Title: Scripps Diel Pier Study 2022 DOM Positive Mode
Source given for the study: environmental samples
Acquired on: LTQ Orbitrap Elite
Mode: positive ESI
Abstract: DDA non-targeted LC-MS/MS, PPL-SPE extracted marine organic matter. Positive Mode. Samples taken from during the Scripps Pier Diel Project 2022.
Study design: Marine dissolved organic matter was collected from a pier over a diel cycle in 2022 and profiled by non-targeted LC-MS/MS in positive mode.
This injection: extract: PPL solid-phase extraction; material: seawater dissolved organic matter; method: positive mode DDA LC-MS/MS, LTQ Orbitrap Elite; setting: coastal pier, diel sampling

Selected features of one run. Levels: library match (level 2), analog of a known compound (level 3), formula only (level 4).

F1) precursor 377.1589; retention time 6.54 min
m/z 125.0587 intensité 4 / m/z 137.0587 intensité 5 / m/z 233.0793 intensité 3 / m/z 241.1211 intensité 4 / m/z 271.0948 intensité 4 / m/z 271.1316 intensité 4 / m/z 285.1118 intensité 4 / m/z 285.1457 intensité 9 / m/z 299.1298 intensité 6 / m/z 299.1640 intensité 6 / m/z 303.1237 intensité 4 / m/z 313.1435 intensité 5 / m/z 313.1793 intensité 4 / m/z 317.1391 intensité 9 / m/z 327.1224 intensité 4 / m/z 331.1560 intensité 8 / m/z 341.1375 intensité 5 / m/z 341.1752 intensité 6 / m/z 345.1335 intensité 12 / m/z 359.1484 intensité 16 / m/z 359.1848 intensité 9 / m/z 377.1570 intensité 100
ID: The ion is C20H25O7+.
Fragment ions: m/z 377.1570 precursor; m/z 359.1484 C20H23O6+ loss of H2O; m/z 341.1375 C20H21O5+ loss of 2 H2O; m/z 327.1224 C19H19O5+ loss of CH6O2; m/z 285.1118 C17H17O4+ loss of C3H8O3; m/z 271.1316 C17H19O3+; m/z 271.0948 C16H15O4+; m/z 241.1211 C16H17O2+; m/z 233.0793 C13H13O4+; m/z 137.0587 C8H9O2+; m/z 125.0587 C7H9O2+

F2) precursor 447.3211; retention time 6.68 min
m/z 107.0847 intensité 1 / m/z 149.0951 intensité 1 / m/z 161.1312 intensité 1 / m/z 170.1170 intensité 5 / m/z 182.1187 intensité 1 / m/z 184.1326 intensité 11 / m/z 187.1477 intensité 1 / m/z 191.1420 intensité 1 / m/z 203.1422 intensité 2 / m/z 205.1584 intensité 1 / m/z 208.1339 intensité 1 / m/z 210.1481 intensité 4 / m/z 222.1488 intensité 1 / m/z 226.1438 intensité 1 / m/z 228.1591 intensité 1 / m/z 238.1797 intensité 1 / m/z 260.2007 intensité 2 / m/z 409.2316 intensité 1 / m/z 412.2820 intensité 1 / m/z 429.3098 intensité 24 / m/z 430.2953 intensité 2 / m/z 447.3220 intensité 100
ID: The ion is C26H43N2O4+.
Chance of each structure for C26H42N2O4 [M+H]+: CC(C=CC1CC2(CO2)CC(CN)O1)=CCC1OC(C)C(NC(=O)C=CC(C)C)CC1C: 23%; CC1=NC2CCCCCCCC(=O)OC3CCC(CCCCCC(=O)OC1CC2)N=C3C (in silico): 3%; none of these: 74%
Fragment ions: m/z 447.3220 precursor; m/z 429.3098 C26H41N2O3+ loss of H2O; m/z 260.2007 C17H26NO+; m/z 228.1591 C12H22NO3+; m/z 210.1481 C12H20NO2+; m/z 203.1422 C14H19O+; m/z 184.1326 C10H18NO2+; m/z 170.1170 C9H16NO2+; m/z 161.1312 C12H17+

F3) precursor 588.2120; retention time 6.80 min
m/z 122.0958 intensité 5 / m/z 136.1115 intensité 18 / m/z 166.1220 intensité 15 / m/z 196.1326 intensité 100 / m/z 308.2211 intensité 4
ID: Level 4: C22H38NO17+.
Fragment ions: m/z 196.1326 C11H18NO2+; m/z 166.1220 C10H16NO+; m/z 136.1115 C9H14N+; m/z 122.0958 C8H12N+

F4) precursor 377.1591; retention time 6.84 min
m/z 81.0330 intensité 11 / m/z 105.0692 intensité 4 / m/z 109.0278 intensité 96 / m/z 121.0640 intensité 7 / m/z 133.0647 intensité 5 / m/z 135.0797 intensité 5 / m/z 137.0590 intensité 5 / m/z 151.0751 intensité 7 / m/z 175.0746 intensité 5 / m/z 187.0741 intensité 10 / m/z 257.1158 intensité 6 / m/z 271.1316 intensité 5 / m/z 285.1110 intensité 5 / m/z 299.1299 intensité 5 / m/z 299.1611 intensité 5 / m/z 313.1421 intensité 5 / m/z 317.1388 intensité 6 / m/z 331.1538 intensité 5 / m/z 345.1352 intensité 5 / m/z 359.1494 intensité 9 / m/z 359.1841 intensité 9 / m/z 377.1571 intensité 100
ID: The ion is C20H25O7+.
Fragment ions: m/z 377.1571 precursor; m/z 313.1421 C19H21O4+ loss of CH2O2 + H2O; m/z 285.1110 C17H17O4+ loss of C3H8O3; m/z 271.1316 C17H19O3+; m/z 257.1158 C16H17O3+; m/z 187.0741 C12H11O2+; m/z 175.0746 C11H11O2+; m/z 151.0751 C9H11O2+; m/z 137.0590 C8H9O2+; m/z 135.0797 C9H11O+; m/z 133.0647 C9H9O+; m/z 121.0640 C8H9O+; m/z 109.0278 C6H5O2+; m/z 105.0692 C8H9+; m/z 81.0330 C5H5O+

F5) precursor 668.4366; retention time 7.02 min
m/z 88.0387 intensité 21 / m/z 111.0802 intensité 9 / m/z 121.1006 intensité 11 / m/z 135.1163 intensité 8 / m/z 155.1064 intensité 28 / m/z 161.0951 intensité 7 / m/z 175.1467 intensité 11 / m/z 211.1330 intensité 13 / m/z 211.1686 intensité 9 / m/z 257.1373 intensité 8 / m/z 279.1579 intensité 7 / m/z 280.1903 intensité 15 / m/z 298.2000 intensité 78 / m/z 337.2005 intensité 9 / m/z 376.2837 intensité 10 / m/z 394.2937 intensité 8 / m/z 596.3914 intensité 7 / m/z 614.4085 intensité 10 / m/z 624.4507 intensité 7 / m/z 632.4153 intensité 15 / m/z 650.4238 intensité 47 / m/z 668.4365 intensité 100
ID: The ion is C36H62NO10+.
Fragment ions: m/z 668.4365 precursor; m/z 650.4238 C36H60NO9+ loss of H2O; m/z 596.3914 C36H54NO6+ loss of H8O4; m/z 394.2937 C23H40NO4+; m/z 376.2837 C23H38NO3+; m/z 337.2005 C19H29O5+; m/z 298.2000 C16H28NO4+; m/z 280.1903 C16H26NO3+; m/z 279.1579 C16H23O4+; m/z 257.1373 C13H21O5+; m/z 211.1686 C13H23O2+; m/z 175.1467 C13H19+; m/z 161.0951 C11H13O+; m/z 155.1064 C9H15O2+; m/z 135.1163 C10H15+; m/z 121.1006 C9H13+; m/z 111.0802 C7H11O+; m/z 88.0387 C3H6NO2+

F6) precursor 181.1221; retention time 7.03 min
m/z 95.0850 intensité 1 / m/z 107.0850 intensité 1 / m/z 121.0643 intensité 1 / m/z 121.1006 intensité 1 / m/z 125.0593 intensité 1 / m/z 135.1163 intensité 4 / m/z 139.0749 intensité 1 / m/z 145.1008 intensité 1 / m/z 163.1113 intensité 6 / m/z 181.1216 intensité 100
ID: [M+H]+, C11H16O2, CC1(C)CCCC2(C)OC(=O)C=C12, Dihydroactinidiolide [level 2]. Compound class: Organoheterocyclic compounds > Benzofurans.
Fragment ions: m/z 181.1216 precursor; m/z 163.1113 C11H15O+ loss of H2O; m/z 145.1008 C11H13+ loss of 2 H2O; m/z 139.0749 C8H11O2+ loss of C3H6; m/z 135.1163 C10H15+ loss of CH2O2; m/z 125.0593 C7H9O2+ loss of C4H8; m/z 121.1006 C9H13+ loss of C2H4O2; m/z 107.0850 C8H11+ loss of C3H6O2; m/z 95.0850 C7H11+ loss of C4H6O2

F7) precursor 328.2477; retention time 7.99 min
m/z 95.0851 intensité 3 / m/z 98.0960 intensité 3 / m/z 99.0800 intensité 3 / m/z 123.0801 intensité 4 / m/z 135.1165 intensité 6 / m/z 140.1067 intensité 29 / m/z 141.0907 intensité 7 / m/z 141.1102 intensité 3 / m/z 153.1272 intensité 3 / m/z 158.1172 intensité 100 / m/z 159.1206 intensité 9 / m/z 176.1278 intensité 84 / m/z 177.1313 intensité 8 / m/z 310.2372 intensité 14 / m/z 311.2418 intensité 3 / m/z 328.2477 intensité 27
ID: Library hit: CC(C)CC1NC(=O)CCCCCCCC(C)OC(=O)CC1O; C18H33NO4; [M+H]+.
Fragment ions: m/z 328.2477 precursor; m/z 310.2372 C18H32NO3+ loss of H2O; m/z 176.1278 C8H18NO3+; m/z 158.1172 C8H16NO2+; m/z 140.1067 C8H14NO+; m/z 135.1165 C10H15+; m/z 123.0801 C8H11O+

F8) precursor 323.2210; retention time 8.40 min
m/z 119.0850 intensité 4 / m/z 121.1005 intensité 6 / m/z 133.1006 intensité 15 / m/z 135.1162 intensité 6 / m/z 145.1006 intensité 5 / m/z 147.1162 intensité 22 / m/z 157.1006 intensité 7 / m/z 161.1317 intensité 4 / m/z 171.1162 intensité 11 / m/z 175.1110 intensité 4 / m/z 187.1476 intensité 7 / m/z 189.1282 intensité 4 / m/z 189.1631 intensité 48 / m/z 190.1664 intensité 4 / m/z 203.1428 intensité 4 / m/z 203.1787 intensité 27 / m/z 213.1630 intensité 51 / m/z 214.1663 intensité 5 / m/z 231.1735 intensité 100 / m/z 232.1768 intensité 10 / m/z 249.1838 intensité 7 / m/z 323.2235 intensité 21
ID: The ion is C19H31O4+.
Fragment ions: m/z 323.2235 precursor; m/z 249.1838 C16H25O2+ loss of C3H6O2; m/z 231.1735 C16H23O+ loss of C3H8O3; m/z 213.1630 C16H21+; m/z 203.1787 C15H23+; m/z 189.1631 C14H21+; m/z 187.1476 C14H19+; m/z 171.1162 C13H15+; m/z 157.1006 C12H13+; m/z 147.1162 C11H15+; m/z 145.1006 C11H13+; m/z 135.1162 C10H15+; m/z 133.1006 C10H13+; m/z 121.1005 C9H13+; m/z 119.0850 C9H11+

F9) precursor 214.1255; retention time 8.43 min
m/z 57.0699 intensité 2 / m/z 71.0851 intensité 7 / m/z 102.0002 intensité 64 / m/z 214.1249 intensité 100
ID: C11H19NOS, seen as [M+H]+; assigned to Octhilinone, CCCCCCCCn1sccc1=O.
Chance of each structure for C11H19NOS [M+H]+: Octhilinone, CCCCCCCCn1sccc1=O: 97%; none of these: 3%
Fragment ions: m/z 214.1249 precursor; m/z 102.0002 C3H4NOS+; m/z 71.0851 C5H11+ (*CCCCC)

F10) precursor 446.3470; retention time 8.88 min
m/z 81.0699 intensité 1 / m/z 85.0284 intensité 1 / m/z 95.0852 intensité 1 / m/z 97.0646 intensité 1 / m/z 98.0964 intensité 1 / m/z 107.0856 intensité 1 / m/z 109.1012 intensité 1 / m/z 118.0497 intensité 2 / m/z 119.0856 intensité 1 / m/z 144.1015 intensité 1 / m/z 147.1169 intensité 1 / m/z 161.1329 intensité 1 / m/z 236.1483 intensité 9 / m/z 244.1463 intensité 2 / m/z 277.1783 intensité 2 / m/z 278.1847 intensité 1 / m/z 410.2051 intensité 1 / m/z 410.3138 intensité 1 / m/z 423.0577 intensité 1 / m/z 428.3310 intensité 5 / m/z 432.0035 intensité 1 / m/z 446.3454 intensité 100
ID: Level 3: LDGTS 14:0 | C24H47NO6 | [M+H]+.
Fragment ions: m/z 446.3454 precursor; m/z 236.1483 C10H22NO5+; m/z 147.1169 C11H15+; m/z 144.1015 C7H14NO2+; m/z 119.0856 C9H11+; m/z 118.0497 C4H8NO3+; m/z 109.1012 C8H13+; m/z 107.0856 C8H11+; m/z 98.0964 C6H12N+; m/z 97.0646 C6H9O+; m/z 95.0852 C7H11+; m/z 85.0284 C4H5O2+; m/z 81.0699 C6H9+

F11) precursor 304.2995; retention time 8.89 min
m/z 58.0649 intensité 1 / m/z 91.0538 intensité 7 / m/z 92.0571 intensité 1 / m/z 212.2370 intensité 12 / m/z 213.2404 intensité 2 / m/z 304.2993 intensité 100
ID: Benzododecinium, CCCCCCCCCCCC[N+](C)(C)Cc1ccccc1 or a close isomer (C21H38N, [M]+). Likely class: Benzene and substituted derivatives.
Chance of each structure for C21H38N [M]+: Benzododecinium, CCCCCCCCCCCC[N+](C)(C)Cc1ccccc1: 93%; none of these: 7%
Fragment ions: m/z 304.2993 precursor; m/z 212.2370 C14H30N+ loss of C7H8; m/z 91.0538 C7H7+; m/z 58.0649 C3H8N+

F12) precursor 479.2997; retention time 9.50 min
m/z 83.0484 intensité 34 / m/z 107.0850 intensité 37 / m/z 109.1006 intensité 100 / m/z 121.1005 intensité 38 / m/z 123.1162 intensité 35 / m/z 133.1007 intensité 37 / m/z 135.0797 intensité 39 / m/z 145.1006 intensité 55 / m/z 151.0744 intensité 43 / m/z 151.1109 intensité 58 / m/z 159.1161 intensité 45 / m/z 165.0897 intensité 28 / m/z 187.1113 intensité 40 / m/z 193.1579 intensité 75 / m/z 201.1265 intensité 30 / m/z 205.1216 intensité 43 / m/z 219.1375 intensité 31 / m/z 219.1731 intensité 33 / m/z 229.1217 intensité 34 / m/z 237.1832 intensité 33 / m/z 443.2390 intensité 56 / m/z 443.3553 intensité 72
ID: The ion is C27H43O7+.
Chance of each structure for C27H42O7 [M+H]+: CC=CCCC1CC=CC(O)C(C)(C)C(=O)C(C)C=C(C)C2(C)CC(O)CC(O)(CC(=O)O1)O2: 8%; 20,21-didehydroacutiphycin, CC=CCCC1CC=C(C)C(O)C(C)(C)C(=O)C(C)C=C(C)C2CC(O)CC(O)(CC(=O)O1)O2: 6%; none of these: 86%
Fragment ions: m/z 237.1832 C15H25O2+; m/z 229.1217 C15H17O2+; m/z 219.1731 C15H23O+; m/z 219.1375 C14H19O2+; m/z 205.1216 C13H17O2+; m/z 201.1265 C14H17O+; m/z 193.1579 C13H21O+; m/z 187.1113 C13H15O+; m/z 165.0897 C10H13O2+; m/z 159.1161 C12H15+; m/z 151.1109 C10H15O+; m/z 151.0744 C9H11O2+; m/z 145.1006 C11H13+; m/z 135.0797 C9H11O+; m/z 133.1007 C10H13+; m/z 123.1162 C9H15+; m/z 121.1005 C9H13+; m/z 109.1006 C8H13+; m/z 107.0850 C8H11+; m/z 83.0484 C5H7O+
